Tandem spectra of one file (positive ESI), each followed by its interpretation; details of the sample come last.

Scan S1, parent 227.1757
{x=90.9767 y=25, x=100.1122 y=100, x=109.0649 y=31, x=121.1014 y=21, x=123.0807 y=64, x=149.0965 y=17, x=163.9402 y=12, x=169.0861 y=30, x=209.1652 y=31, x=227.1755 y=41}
Ion formula probably C12H23N2O2+. Confidence 0.73. Retention 2.2 min.
Assigned peaks: 100.1122 C6H14N+; 109.0649 C7H9O+; 121.1014 C9H13+; 123.0807 C8H11O+; 149.0965 C10H13O+; 209.1652 C12H21N2O+; 227.1755 precursor

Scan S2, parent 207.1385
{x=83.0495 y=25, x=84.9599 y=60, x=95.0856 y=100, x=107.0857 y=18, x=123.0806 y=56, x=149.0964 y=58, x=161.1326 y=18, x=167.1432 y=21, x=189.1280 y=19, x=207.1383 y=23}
The ion is C13H19O2+. Confidence 0.98. Retention 2.5 min.
Assigned peaks: 83.0495 C5H7O+; 95.0856 C7H11+; 107.0857 C8H11+; 123.0806 C8H11O+; 149.0964 C10H13O+; 161.1326 C12H17+; 189.1280 C13H17O+; 207.1383 precursor

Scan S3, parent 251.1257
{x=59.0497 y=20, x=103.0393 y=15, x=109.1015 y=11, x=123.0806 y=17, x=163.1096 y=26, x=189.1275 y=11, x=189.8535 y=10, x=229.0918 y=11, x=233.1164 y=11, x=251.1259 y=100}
The ion is C12H20NaO4+. Confidence 0.93. Retention 3.0 min.
Assigned peaks: 59.0497 C3H7O+; 103.0393 C4H7O3+; 109.1015 C8H13+; 123.0806 C8H11O+; 163.1096 C9H16NaO+; 233.1164 C12H18NaO3+; 251.1259 precursor

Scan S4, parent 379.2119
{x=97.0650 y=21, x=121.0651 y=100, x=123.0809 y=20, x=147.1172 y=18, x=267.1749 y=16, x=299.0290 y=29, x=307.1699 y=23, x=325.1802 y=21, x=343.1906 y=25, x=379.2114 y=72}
Likely formula C21H30O6 ([M+H]+, ion C21H31O6+). Confidence 0.96. Retention 3.0 min.
Assigned peaks: 97.0650 C6H9O+; 121.0651 C8H9O+; 123.0809 C8H11O+; 147.1172 C11H15+; 267.1749 C19H23O+; 307.1699 C21H23O2+; 325.1802 C21H25O3+; 343.1906 C21H27O4+; 379.2114 precursor
Ranked candidates for C21H30O6 [M+H]+: CC12CCC(=O)C=C1CCC1C2C(O)CC2(C)C1CCC2(O)C(=O)C(O)O (0.14); 18-hydroxycortisol, CC12CCC(=O)C=C1CCC1C2C(O)CC2(CO)C1CCC2(O)C(=O)CO (0.08); CC12CCC(=O)C=C1CC(O)C1C2C(O)CC2(C)C1CCC2(O)C(=O)CO (0.05); CC12CCC(=O)C=C1CCC1C2C(O)CC23COC(O)(CO)C2(O)CCC13 (0.05); CC12CCC(=O)C=C1CCC1C2C(O)CC2(C)C(O)(C(=O)CO)CCC12O (0.04); none of these (0.64)

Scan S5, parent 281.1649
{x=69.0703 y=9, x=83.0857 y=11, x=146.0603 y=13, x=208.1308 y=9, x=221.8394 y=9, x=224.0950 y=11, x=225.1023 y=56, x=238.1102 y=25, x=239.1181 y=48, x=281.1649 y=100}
The ion is C18H21N2O+. Confidence 0.91. Retention 7.3 min.
Assigned peaks: 69.0703 C5H9+; 83.0857 C6H11+; 146.0603 C9H8NO+; 224.0950 C14H12N2O+•; 225.1023 C14H13N2O+; 238.1102 C15H14N2O+•; 239.1181 C15H15N2O+; 281.1649 precursor

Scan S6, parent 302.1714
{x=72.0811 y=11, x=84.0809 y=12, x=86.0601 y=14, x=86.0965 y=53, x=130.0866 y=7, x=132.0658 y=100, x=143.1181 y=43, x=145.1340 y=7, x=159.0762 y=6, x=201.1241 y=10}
Likely formula C13H23N3O5 ([M+H]+, ion C13H24N3O5+). Class: Carboxylic acids and derivatives. Confidence 0.96. Retention 0.7 min.
Assigned peaks: 72.0811 C4H10N+; 84.0809 C5H10N+; 86.0601 C4H8NO+; 86.0965 C5H12N+; 130.0866 C6H12NO2+; 132.0658 C5H10NO3+; 143.1181 C7H15N2O+; 145.1340 C7H17N2O+; 159.0762 C6H11N2O3+; 201.1241 C9H17N2O3+
Ranked candidates for C13H23N3O5 [M+H]+: CC(C)CC(NC(=O)CN)C(=O)N1CC(O)CC1C(=O)O (0.27); CCC(C)C(NC(=O)CN)C(=O)N1CC(O)CC1C(=O)O (in silico) (0.06); none of these (0.67)

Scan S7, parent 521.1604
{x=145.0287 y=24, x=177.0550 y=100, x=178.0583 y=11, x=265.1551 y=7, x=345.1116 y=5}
Likely formula C24H28N2O9S ([M+H]+, ion C24H29N2O9S+). Class: Cinnamic acids and derivatives. Confidence 0.98. Retention 3.1 min.
Assigned peaks: 145.0287 C9H5O2+; 177.0550 C10H9O3+; 265.1551 C14H21N2O3+
Ranked candidates for C24H28N2O9S [M+H]+: COc1cc(C=CC(=O)NCCCCNC(=O)C=Cc2ccc(OS(=O)(=O)O)c(OC)c2)ccc1O (in silico) (0.14); none of these (0.86)

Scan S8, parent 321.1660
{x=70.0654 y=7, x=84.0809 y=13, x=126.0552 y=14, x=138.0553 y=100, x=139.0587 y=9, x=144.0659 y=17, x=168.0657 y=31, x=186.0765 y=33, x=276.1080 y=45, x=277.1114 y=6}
The ion is C13H25N2O7+. Class: Organooxygen compounds. Confidence 1.00. Retention 0.5 min.
Assigned peaks: 70.0654 C4H8N+; 84.0809 C5H10N+; 126.0552 C6H8NO2+; 138.0553 C7H8NO2+; 144.0659 C6H10NO3+; 168.0657 C8H10NO3+; 186.0765 C8H12NO4+; 276.1080 C11H18NO7+

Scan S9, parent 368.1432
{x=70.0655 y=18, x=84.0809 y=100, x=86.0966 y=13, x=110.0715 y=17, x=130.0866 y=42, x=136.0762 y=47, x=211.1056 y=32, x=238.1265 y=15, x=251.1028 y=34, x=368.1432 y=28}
Likely formula C14H23N3O7 ([M+Na]+, ion C14H23N3NaO7+). Another ion of the same compound would help confirm this. Confidence 0.93. Retention 0.5 min.
Assigned peaks: 70.0655 C4H8N+; 84.0809 C5H10N+; 86.0966 C5H12N+; 110.0715 C5H8N3+; 130.0866 C6H12NO2+; 136.0762 C8H10NO+; 211.1056 C8H16N2NaO3+; 251.1028 C12H15N2O4+; 368.1432 precursor

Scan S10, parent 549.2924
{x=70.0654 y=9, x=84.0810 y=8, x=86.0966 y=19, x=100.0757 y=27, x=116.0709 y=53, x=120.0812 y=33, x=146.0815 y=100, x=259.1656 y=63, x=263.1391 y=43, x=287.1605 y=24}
Likely formula C27H40N4O8 ([M+H]+, ion C27H41N4O8+). Class: Carboxylic acids and derivatives. Confidence 0.95. Retention 2.9 min.
Assigned peaks: 70.0654 C4H8N+; 84.0810 C5H10N+; 86.0966 C5H12N+; 100.0757 C5H10NO+; 116.0709 C5H10NO2+; 120.0812 C8H10N+; 146.0815 C6H12NO3+; 259.1656 C12H23N2O4+; 263.1391 C14H19N2O3+; 287.1605 C13H23N2O5+

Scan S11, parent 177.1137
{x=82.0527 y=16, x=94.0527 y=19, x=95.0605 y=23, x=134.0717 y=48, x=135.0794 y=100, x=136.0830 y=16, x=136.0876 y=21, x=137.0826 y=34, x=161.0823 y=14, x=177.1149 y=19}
The ion is C9H13N4+. Another ion of the same compound would help confirm this. Confidence 0.92. Retention 8.0 min.
Assigned peaks: 94.0527 C5H6N2+•; 95.0605 C5H7N2+; 134.0717 C7H8N3+; 135.0794 C7H9N3+•; 136.0876 C7H10N3+; 137.0826 C6H9N4+; 161.0823 C8H9N4+; 177.1149 precursor

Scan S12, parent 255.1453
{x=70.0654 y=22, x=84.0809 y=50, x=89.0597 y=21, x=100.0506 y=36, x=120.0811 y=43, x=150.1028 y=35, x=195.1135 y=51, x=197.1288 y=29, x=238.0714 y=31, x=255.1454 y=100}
Likely formula C11H18N4O3 ([M+H]+, ion C11H19N4O3+). Class: Carboxylic acids and derivatives. Confidence 0.96. Retention 0.5 min.
Assigned peaks: 70.0654 C4H8N+; 84.0809 C5H10N+; 100.0506 C3H6N3O+; 120.0811 C8H10N+; 150.1028 C8H12N3+; 195.1135 C10H15N2O2+; 197.1288 C10H17N2O2+; 255.1454 precursor
Ranked candidates for C11H18N4O3 [M+H]+: CC(=O)NC(CCCNc1ncc(C)[nH]1)C(=O)O (in silico) (0.11); none of these (0.89)

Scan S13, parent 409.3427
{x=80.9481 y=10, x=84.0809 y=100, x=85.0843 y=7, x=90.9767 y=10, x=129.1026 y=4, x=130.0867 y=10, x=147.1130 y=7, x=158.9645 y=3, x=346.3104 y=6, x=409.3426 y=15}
Likely formula C24H44N2O3 ([M+H]+, ion C24H45N2O3+). Class: Carboxylic acids and derivatives. Confidence 0.97. Retention 4.9 min.
Assigned peaks: 84.0809 C5H10N+; 130.0867 C6H12NO2+; 147.1130 C6H15N2O2+; 346.3104 C23H40NO+; 409.3426 precursor

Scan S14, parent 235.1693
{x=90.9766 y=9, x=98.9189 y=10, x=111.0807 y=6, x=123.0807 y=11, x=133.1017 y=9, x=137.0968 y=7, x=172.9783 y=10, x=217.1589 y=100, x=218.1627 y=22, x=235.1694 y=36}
The ion is C15H23O2+. Confidence 0.99. Retention 4.3 min.
Assigned peaks: 111.0807 C7H11O+; 123.0807 C8H11O+; 133.1017 C10H13+; 137.0968 C9H13O+; 217.1589 C15H21O+; 235.1694 precursor
Ranked candidates for C15H22O2 [M+H]+: CC(C)=C1CC2(C)C(CCC(=O)C2C)CC1=O (0.07); CC(C)=C1CC2(C)C(=CC1=O)C(O)CCC2C (0.04); Eutyperemophilane K, CC(C)=C1CC2(C)C(C)CCC(=O)C2CC1=O (0.04); none of these (0.85)

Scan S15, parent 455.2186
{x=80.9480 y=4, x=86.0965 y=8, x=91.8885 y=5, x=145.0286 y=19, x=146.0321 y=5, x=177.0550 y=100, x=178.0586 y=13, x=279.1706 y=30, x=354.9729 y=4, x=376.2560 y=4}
Likely formula C25H30N2O6 ([M+H]+, ion C25H31N2O6+). Class: Cinnamic acids and derivatives. Confidence 0.98. Retention 3.5 min.
Assigned peaks: 86.0965 C5H12N+; 145.0286 C9H5O2+; 177.0550 C10H9O3+; 279.1706 C15H23N2O3+
Ranked candidates for C25H30N2O6 [M+H]+: COc1cc(C=CC(=O)NCCCCCNC(=O)C=Cc2ccc(O)c(OC)c2)ccc1O (in silico) (0.21); none of these (0.79)

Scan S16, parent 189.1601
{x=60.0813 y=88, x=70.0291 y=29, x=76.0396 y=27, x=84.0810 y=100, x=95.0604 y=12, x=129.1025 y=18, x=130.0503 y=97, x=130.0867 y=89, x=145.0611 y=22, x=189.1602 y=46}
The ion is C9H21N2O2+. Confidence 1.00. Retention 0.2 min.
Assigned peaks: 60.0813 C3H10N+; 70.0291 C3H4NO+; 76.0396 C2H6NO2+; 84.0810 C5H10N+; 95.0604 C5H7N2+; 129.1025 C6H13N2O+; 130.0867 C6H12NO2+; 189.1602 precursor

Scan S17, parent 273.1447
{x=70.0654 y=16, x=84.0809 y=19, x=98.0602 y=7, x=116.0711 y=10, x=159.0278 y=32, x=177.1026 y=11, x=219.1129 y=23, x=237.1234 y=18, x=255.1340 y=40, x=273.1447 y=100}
Likely formula C12H20N2O5 ([M+H]+, ion C12H21N2O5+). Class: Diazines. Confidence 0.98. Retention 0.4 min.
Assigned peaks: 70.0654 C4H8N+; 84.0809 C5H10N+; 98.0602 C5H8NO+; 116.0711 C5H10NO2+; 177.1026 C10H13N2O+; 219.1129 C12H15N2O2+; 237.1234 C12H17N2O3+; 255.1340 C12H19N2O4+; 273.1447 precursor
Ranked candidates for C12H20N2O5 [M+H]+: 4-[5-(3,4-dihydroxybutyl)pyrazin-2-yl]butane-1,2,3-triol, OCC(O)CCc1cnc(CC(O)C(O)CO)cn1 (0.06); 1-[6-(4-hydroxybutyl)pyrazin-2-yl]butane-1,2,3,4-tetrol, OCCCCc1cncc(C(O)C(O)C(O)CO)n1 (0.05); none of these (0.89)

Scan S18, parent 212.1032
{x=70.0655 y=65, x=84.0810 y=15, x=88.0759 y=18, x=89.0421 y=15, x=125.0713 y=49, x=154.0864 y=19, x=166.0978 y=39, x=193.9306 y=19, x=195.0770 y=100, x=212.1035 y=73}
The ion is C9H14N3O3+. Confidence 1.00. Retention 0.4 min.
Assigned peaks: 70.0655 C4H8N+; 84.0810 C5H10N+; 88.0759 C4H10NO+; 125.0713 C6H9N2O+; 154.0864 C8H12NO2+; 166.0978 C8H12N3O+; 195.0770 C9H11N2O3+; 212.1035 precursor

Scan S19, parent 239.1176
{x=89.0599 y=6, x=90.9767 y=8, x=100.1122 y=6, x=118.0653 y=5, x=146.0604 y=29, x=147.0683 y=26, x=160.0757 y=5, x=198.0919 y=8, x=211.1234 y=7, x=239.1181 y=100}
Likely formula C15H14N2O ([M+H]+, ion C15H15N2O+). Confidence 0.88. Retention 8.3 min.
Assigned peaks: 118.0653 C8H8N+; 146.0604 C9H8NO+; 147.0683 C9H9NO+•; 160.0757 C10H10NO+; 198.0919 C13H12NO+; 211.1234 C14H15N2+; 239.1181 precursor
Ranked candidates for C15H14N2O [M+H]+: 1-methyl-3-(pyridin-4-ylmethyl)-3H-indol-2-one, CN1C(=O)C(Cc2ccncc2)c2ccccc21 (0.10); 1-methyl-3-(pyridin-3-ylmethyl)-3H-indol-2-one, CN1C(=O)C(Cc2cccnc2)c2ccccc21 (0.03); none of these (0.87)

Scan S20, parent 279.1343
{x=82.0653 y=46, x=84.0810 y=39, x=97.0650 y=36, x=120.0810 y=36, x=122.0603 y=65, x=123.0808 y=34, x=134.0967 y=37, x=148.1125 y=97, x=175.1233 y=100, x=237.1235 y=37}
Ion formula probably C14H19N2O4+. Confidence 0.52. Retention 2.4 min.
Assigned peaks: 82.0653 C5H8N+; 84.0810 C5H10N+; 97.0650 C6H9O+; 120.0810 C8H10N+; 122.0603 C7H8NO+; 123.0808 C8H11O+; 134.0967 C9H12N+; 148.1125 C10H14N+; 175.1233 C11H15N2+; 237.1235 C12H17N2O3+

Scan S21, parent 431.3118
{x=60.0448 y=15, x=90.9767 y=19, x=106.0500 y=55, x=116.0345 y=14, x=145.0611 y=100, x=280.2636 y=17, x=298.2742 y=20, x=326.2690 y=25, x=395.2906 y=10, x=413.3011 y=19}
Likely formula C22H42N2O6 ([M+H]+, ion C22H43N2O6+). Confidence 0.99. Retention 5.4 min.
Assigned peaks: 60.0448 C2H6NO+; 106.0500 C3H8NO3+; 116.0345 C4H6NO3+; 145.0611 C5H9N2O3+; 280.2636 C18H34NO+; 298.2742 C18H36NO2+; 326.2690 C19H36NO3+; 395.2906 C22H39N2O4+; 413.3011 C22H41N2O5+
Ranked candidates for C22H42N2O6 [M+H]+: N-3-hydroxy-13-methyl-hexadecanoyl glycyl-serine, CC(C)CCCCCCCCCCCC(O)CC(=O)NCC(=O)NC(CO)C(=O)O (0.30); CCCCCCCCCCCCCCC(O)CC(=O)NCC(=O)NC(CO)C(=O)O (in silico) (0.03); CCCC(C)CCCCCCCCCC(O)CC(=O)NCC(=O)NC(CO)C(=O)O (0.03); none of these (0.64)

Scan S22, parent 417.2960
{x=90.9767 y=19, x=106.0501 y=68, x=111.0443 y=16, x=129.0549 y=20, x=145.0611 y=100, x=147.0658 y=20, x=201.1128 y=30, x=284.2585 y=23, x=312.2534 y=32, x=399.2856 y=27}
Likely formula C21H40N2O6 ([M+H]+, ion C21H41N2O6+). Class: Carboxylic acids and derivatives. Confidence 0.97. Retention 5.1 min.
Assigned peaks: 106.0501 C3H8NO3+; 111.0443 C6H7O2+; 129.0549 C6H9O3+; 145.0611 C5H9N2O3+; 201.1128 C10H17O4+; 284.2585 C17H34NO2+; 312.2534 C18H34NO3+; 399.2856 C21H39N2O5+
Ranked candidates for C21H40N2O6 [M+H]+: CCCCCCCCCCCCCC(O)CC(=O)NCC(=O)NC(CO)C(=O)O (in silico) (0.12); CC(C)CCCCCCCCCCC(O)CC(=O)NCC(=O)NC(CO)C(=O)O (in silico) (0.05); none of these (0.83)

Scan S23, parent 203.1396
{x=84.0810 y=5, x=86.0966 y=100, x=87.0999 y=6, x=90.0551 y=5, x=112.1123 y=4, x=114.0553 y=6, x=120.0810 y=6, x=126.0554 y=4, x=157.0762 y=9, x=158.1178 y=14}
Likely formula C9H18N2O3 ([M+H]+, ion C9H19N2O3+). Confidence 0.98. Retention 0.4 min.
Assigned peaks: 84.0810 C5H10N+; 86.0966 C5H12N+; 90.0551 C3H8NO2+; 112.1123 C7H14N+; 114.0553 C5H8NO2+; 120.0810 C8H10N+; 158.1178 C8H16NO2+
Ranked candidates for C9H18N2O3 [M+H]+: Leu-ala, CC(C)CC(N)C(=O)NC(C)C(=O)O (0.22); H-ile-ala-oh, CCC(C)C(N)C(=O)NC(C)C(=O)O (0.06); none of these (0.72)

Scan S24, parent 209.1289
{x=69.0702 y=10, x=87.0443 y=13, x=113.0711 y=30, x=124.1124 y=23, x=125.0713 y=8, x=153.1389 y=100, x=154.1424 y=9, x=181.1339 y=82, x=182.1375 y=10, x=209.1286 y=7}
Ion formula probably C11H17N2O2+. Confidence 0.83. Retention 2.3 min.
Assigned peaks: 69.0702 C5H9+; 87.0443 C4H7O2+; 113.0711 C5H9N2O+; 124.1124 C8H14N+; 125.0713 C6H9N2O+; 153.1389 C9H17N2+; 181.1339 C10H17N2O+; 209.1286 precursor

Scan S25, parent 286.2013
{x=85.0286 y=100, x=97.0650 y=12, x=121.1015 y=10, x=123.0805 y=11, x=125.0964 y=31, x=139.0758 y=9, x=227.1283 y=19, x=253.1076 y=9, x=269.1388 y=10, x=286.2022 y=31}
acylcarnitine; CAR 8:1; C15H27NO4; [M+H]+. Retention 3.2 min.
Assigned peaks: 85.0286 C4H5O2+; 97.0650 C6H9O+; 121.1015 C9H13+; 123.0805 C8H11O+; 125.0964 C8H13O+; 139.0758 C8H11O2+; 227.1283 C12H19O4+; 286.2022 precursor

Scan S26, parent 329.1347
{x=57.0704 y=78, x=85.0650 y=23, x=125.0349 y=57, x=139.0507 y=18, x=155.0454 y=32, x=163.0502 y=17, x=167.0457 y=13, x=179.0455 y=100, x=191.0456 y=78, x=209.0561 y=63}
Likely formula C14H20N2O7 ([M+H]+, ion C14H21N2O7+). Confidence 0.97. Retention 2.5 min.
Assigned peaks: 57.0704 C4H9+; 85.0650 C5H9O+; 125.0349 C5H5N2O2+; 139.0507 C6H7N2O2+; 155.0454 C6H7N2O3+; 163.0502 C8H7N2O2+; 167.0457 C7H7N2O3+; 179.0455 C8H7N2O3+; 209.0561 C9H9N2O4+

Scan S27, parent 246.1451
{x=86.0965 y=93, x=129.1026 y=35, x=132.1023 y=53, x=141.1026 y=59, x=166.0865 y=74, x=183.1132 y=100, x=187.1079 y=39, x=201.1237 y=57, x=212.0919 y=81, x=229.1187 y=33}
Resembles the [M+H]+ spectrum of aspartylleucine (CC(C)CC(NC(=O)C(N)CC(=O)O)C(=O)O, m/z 247.1288); the precursor differs by +HN -O. 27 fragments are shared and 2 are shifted. Likely C10H19N3O4, observed as [M+H]+. The formula is firmer than the structure. Retention 0.6 min.
Assigned peaks: 86.0965 C5H12N+; 129.1026 C6H13N2O+; 132.1023 C6H14NO2+; 141.1026 C7H13N2O+; 166.0865 C9H12NO2+; 183.1132 C9H15N2O2+; 187.1079 C8H15N2O3+; 201.1237 C9H17N2O3+; 229.1187 C10H17N2O4+

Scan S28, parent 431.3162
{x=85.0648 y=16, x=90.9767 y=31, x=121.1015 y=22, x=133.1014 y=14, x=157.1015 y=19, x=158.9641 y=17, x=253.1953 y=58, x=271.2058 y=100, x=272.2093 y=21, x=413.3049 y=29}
The ion is C27H43O4+. Class: Steroids and steroid derivatives. Confidence 1.00. Retention 3.6 min.
Assigned peaks: 85.0648 C5H9O+; 121.1015 C9H13+; 133.1014 C10H13+; 157.1015 C12H13+; 253.1953 C19H25+; 271.2058 C19H27O+; 413.3049 C27H41O3+

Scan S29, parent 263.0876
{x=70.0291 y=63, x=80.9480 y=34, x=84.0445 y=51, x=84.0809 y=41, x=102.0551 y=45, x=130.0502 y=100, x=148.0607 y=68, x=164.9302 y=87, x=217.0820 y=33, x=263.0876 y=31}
Likely formula C9H14N2O7 ([M+H]+, ion C9H15N2O7+). Confidence 1.00. Retention 0.3 min.
Assigned peaks: 70.0291 C3H4NO+; 84.0445 C4H6NO+; 84.0809 C5H10N+; 102.0551 C4H8NO2+; 130.0502 C5H8NO3+; 148.0607 C5H10NO4+; 217.0820 C8H13N2O5+; 263.0876 precursor
Ranked candidates for C9H14N2O7 [M+H]+: beta-Asp-Glu, NC(CC(=O)NC(CCC(=O)O)C(=O)O)C(=O)O (0.20); Asp-Glu, NC(CC(=O)O)C(=O)NC(CCC(=O)O)C(=O)O (0.11); Glutamylaspartate, NC(CCC(=O)NC(CC(=O)O)C(=O)O)C(=O)O (0.04); none of these (0.65)

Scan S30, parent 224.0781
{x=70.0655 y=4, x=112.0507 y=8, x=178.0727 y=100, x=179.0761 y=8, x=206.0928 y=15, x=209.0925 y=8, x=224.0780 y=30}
The ion is C8H10N5O3+. Confidence 0.99. Retention 0.4 min.
Assigned peaks: 70.0655 C4H8N+; 112.0507 C4H6N3O+; 178.0727 C7H8N5O+; 224.0780 precursor

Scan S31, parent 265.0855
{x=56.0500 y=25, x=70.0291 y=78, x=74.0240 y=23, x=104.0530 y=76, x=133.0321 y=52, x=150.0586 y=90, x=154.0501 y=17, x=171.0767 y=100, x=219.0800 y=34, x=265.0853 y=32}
The ion is C9H17N2O5S+. Confidence 1.00. Retention 0.4 min.
Assigned peaks: 56.0500 C3H6N+; 70.0291 C3H4NO+; 74.0240 C2H4NO2+; 104.0530 C4H10NS+; 133.0321 C5H9O2S+; 150.0586 C5H12NO2S+; 154.0501 C7H8NO3+; 171.0767 C7H11N2O3+; 219.0800 C8H15N2O3S+; 265.0853 precursor

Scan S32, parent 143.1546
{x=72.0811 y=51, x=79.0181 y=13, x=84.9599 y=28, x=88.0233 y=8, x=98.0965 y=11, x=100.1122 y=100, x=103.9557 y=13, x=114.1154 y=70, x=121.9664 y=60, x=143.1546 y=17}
The ion is C8H19N2+. Confidence 0.90. Retention 4.9 min.
Assigned peaks: 72.0811 C4H10N+; 98.0965 C6H12N+; 100.1122 C6H14N+; 143.1546 precursor

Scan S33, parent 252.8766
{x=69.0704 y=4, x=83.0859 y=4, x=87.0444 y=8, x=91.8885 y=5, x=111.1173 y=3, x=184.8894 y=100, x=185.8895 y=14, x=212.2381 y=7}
Unknown. Retention 6.6 min.

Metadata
Source: Mus musculus
Instrument: Q Exactive
Study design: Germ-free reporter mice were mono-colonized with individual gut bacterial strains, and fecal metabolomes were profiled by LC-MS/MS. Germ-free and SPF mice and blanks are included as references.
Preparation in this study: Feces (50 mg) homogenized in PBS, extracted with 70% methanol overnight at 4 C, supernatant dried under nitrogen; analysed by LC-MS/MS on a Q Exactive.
Treatment: mono-colonized with Parabacteroides merdae
Material: feces
Study: Mono-Colonized GF Reporter Mice
